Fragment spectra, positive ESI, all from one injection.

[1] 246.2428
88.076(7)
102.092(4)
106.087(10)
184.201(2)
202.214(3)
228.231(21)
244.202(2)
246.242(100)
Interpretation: Ion formula C14H32NO2+; adduct and structure open. Estimated probability 1.00. Observed at 4.5 min.
Peak formulas, by exact mass: 228.231 C14H30NO+ | 246.242 precursor

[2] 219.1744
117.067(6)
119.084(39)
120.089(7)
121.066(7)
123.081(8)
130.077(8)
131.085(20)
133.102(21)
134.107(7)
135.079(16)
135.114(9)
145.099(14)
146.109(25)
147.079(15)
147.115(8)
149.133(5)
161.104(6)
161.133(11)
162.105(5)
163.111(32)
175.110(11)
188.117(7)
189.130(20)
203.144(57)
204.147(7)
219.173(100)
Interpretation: Ion formula C15H23O+; adduct and structure open. Estimated probability 0.99. Observed at 6.8 min.
Peak formulas, by exact mass: 119.084 C9H11+ | 121.066 C8H9O+ | 130.077 C10H10+• | 131.085 C10H11+ | 133.102 C10H13+ | 146.109 C11H14+• | 149.133 C11H17+ | 163.111 C11H15O+ | 203.144 C14H19O+ | 219.173 precursor
Candidates for C15H22O [M+H]+, with the chance of each: Cyclocolorenone, CC1=C2C(CC1=O)C(C)CCC1C2C1(C)C 9% | Buddledin C, C=C1CCC=C(C)C(=O)CC2C1CC2(C)C 7% | not listed 84%

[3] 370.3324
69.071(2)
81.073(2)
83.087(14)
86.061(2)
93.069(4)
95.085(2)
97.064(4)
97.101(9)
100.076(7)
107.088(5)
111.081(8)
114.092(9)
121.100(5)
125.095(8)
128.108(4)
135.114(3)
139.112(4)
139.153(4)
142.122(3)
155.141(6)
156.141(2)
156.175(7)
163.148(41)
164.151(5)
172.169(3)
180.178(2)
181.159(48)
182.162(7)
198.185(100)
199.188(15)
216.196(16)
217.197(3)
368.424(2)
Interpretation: Ion C22H44NO3+, likely [M+H]+ of C22H43NO3; structure open. Likely class: Fatty Acyls. Estimated probability 0.99. Observed at 8.6 min.
Peak formulas, by exact mass: 97.064 C6H9O+ | 97.101 C7H13+ | 100.076 C5H10NO+ | 111.081 C7H11O+ | 121.100 C9H13+ | 156.175 C10H22N+ | 163.148 C12H19+ | 181.159 C12H21O+ | 198.185 C12H24NO+ | 216.196 C12H26NO2+
Candidates for C22H43NO3 [M+H]+, with the chance of each: CCCCCCCCCC(=O)OC(CCCCCCCCC)CC(N)=O (in silico) 12% | not listed 88%

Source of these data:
Mass spectrometer: maXis
Sample: method: C18 LC-MS/MS positive mode, maXis; run type: blank
Study: Leptospira-media-test
Keywords: Leptospira media
MassIVE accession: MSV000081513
